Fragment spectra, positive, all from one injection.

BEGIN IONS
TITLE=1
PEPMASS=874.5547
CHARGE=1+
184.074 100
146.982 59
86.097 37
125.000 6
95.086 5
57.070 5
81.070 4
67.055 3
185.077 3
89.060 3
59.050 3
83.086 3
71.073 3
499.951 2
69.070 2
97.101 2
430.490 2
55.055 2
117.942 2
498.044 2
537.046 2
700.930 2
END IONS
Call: No confident match or formula. tR 417 s.

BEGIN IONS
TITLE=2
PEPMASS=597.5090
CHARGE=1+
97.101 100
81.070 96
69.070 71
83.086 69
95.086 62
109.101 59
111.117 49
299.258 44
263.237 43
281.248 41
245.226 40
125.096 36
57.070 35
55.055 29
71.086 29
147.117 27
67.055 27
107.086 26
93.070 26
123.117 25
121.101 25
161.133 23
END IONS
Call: Ion formula C36H69O6+; adduct and structure open. tR 456 s.
Annotated peaks: 55.055: C4H7+; 57.070: C4H9+; 67.055: C5H7+; 69.070: C5H9+; 71.086: C5H11+; 81.070: C6H9+; 83.086: C6H11+; 93.070: C7H9+; 95.086: C7H11+; 97.101: C7H13+; 107.086: C8H11+; 109.101: C8H13+; 111.117: C8H15+; 121.101: C9H13+; 123.117: C9H15+; 125.096: C8H13O+; 147.117: C11H15+; 161.133: C12H17+; 245.226: C18H29+; 263.237: C18H31O+; 281.248: C18H33O2+; 299.258: C18H35O3+

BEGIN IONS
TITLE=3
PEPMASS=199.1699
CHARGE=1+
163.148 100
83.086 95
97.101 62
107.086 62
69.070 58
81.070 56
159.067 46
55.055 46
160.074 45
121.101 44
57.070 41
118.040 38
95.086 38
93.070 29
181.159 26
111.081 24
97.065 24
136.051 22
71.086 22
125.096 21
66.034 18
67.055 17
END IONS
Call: Ion formula C12H23O2+; adduct and structure open. tR 443 s.
Annotated peaks: 55.055: C4H7+; 57.070: C4H9+; 67.055: C5H7+; 69.070: C5H9+; 71.086: C5H11+; 81.070: C6H9+; 83.086: C6H11+; 93.070: C7H9+; 95.086: C7H11+; 97.065: C6H9O+; 97.101: C7H13+; 107.086: C8H11+ (loss of C4H12O2); 111.081: C7H11O+ (loss of C5H12O); 121.101: C9H13+ (loss of C3H10O2); 125.096: C8H13O+ (loss of C4H10O); 163.148: C12H19+ (loss of 2 H2O); 181.159: C12H21O+ (loss of H2O)

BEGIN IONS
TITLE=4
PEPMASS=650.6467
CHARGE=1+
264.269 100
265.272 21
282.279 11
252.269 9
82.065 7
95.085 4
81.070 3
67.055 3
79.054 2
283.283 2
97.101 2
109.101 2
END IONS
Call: Fragments are those of a ceramide. Mass fits Cer 18:1;O2/24:0, C42H83NO3, as [M+H]+. tR 481 s.
Annotated peaks: 82.065: C5H8N+; 95.085: C7H11+; 252.269: C17H34N+; 264.269: C18H34N+; 282.279: C18H36NO+

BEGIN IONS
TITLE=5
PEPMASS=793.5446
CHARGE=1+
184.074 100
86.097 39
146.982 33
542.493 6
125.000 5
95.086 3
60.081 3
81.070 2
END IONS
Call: Unknown. tR 498 s.

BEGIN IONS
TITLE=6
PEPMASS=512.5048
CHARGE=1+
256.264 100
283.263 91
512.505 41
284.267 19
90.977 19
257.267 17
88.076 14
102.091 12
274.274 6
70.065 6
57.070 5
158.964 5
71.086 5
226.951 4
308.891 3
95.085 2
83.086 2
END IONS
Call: Ion formula C32H66NO3+; adduct and structure open. tR 498 s.
Annotated peaks: 57.070: C4H9+; 70.065: C4H8N+; 71.086: C5H11+; 88.076: C4H10NO+; 102.091: C5H12NO+; 256.264: C16H34NO+; 274.274: C16H36NO2+; 283.263: C18H35O2+; 512.505: C32H66NO3+ precursor

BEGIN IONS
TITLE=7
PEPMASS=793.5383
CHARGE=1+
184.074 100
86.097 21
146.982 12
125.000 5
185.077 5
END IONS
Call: No confident match or formula. tR 372 s.

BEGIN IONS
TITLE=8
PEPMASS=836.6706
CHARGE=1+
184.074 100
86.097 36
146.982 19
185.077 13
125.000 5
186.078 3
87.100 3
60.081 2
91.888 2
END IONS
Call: Not annotated. tR 382 s.

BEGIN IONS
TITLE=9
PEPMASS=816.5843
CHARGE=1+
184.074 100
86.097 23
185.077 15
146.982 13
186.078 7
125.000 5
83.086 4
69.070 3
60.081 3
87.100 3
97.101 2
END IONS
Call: Unknown. tR 396 s.

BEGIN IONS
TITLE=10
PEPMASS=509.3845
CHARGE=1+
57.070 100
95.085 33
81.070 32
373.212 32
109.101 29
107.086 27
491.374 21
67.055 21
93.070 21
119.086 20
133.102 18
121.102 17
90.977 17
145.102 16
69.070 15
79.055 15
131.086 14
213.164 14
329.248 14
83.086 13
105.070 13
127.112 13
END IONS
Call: C30H53O6+ fits the precursor and fragments; [M+H]+ of C30H52O6. Structure not assigned. tR 386 s.
Annotated peaks: 57.070: C4H9+; 67.055: C5H7+; 69.070: C5H9+; 79.055: C6H7+; 81.070: C6H9+; 83.086: C6H11+; 93.070: C7H9+; 95.085: C7H11+; 105.070: C8H9+; 107.086: C8H11+; 109.101: C8H13+; 119.086: C9H11+; 121.102: C9H13+; 127.112: C8H15O+; 131.086: C10H11+; 133.102: C10H13+; 145.102: C11H13+; 213.164: C16H21+; 491.374: C30H51O5+ (loss of H2O)

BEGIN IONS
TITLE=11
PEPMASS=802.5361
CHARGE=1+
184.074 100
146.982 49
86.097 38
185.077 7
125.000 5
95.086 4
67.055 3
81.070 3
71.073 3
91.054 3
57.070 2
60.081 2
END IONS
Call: Ion formula C44H78NNaO8P+; adduct and structure open. Likely class: Glycerophospholipids. tR 421 s.
Annotated peaks: 86.097: C5H12N+; 146.982: C2H5NaO4P+

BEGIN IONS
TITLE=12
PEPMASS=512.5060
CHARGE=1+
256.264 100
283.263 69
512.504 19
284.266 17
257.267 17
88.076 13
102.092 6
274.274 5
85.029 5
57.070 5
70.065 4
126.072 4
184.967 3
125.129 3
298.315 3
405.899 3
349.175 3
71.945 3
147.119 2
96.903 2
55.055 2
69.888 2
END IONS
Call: Ion formula C32H66NO3+; adduct and structure open. tR 476 s.
Annotated peaks: 57.070: C4H9+; 70.065: C4H8N+; 85.029: C4H5O2+; 88.076: C4H10NO+; 102.092: C5H12NO+; 256.264: C16H34NO+; 274.274: C16H36NO2+; 283.263: C18H35O2+; 512.504: C32H66NO3+ precursor

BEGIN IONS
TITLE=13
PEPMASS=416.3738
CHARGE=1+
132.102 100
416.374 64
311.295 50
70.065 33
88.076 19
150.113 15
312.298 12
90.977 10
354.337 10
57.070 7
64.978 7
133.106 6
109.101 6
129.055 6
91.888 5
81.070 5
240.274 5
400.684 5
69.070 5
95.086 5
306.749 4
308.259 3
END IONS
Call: C24H50NO4+; most likely C24H49NO4 as [M+H]+. No structure assigned. Likely class: Fatty Acyls. tR 364 s.
Ranked candidates for C24H49NO4 [M+H]+: 0.21 CCCCCCCCCCCCCCCCCC(=O)OCCN(CCO)CCO; 0.79 not listed
Annotated peaks: 57.070: C4H9+; 69.070: C5H9+; 70.065: C4H8N+; 81.070: C6H9+; 88.076: C4H10NO+; 95.086: C7H11+; 109.101: C8H13+; 129.055: C6H9O3+; 132.102: C6H14NO2+; 150.113: C6H16NO3+; 311.295: C20H39O2+; 354.337: C22H44NO2+ (loss of C2H6O2); 416.374: C24H50NO4+ precursor

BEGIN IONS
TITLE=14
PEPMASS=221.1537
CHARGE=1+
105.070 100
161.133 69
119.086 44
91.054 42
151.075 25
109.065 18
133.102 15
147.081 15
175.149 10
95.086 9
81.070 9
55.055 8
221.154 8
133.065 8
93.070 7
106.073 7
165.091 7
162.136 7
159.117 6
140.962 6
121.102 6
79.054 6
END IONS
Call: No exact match. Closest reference: Dihydrojasmonic Acid, CCCCCC1C(=O)CCC1CC(=O)O ([M+H-H2O]+ 195.1380), shifted by +26.0157 (+C2H2). That gives C14H21O2+. Reads as C2H2 more (two carbons and a double bond). The formula is firmer than the structure. tR 376 s.
Annotated peaks: 55.055: C4H7+; 79.054: C6H7+; 81.070: C6H9+; 91.054: C7H7+; 93.070: C7H9+; 95.086: C7H11+; 105.070: C8H9+; 109.065: C7H9O+; 119.086: C9H11+; 121.102: C9H13+; 133.065: C9H9O+ (loss of C5H12O); 133.102: C10H13+ (loss of C4H8O2); 147.081: C10H11O+ (loss of C4H10O); 151.075: C9H11O2+ (loss of C5H10); 159.117: C12H15+ (loss of C2H6O2); 161.133: C12H17+ (loss of C2H4O2); 165.091: C10H13O2+ (loss of C4H8); 175.149: C13H19+ (loss of CH2O2); 221.154: C14H21O2+ precursor

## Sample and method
Organism or sample type: Homo sapiens
Acquired on: Q Exactive
Study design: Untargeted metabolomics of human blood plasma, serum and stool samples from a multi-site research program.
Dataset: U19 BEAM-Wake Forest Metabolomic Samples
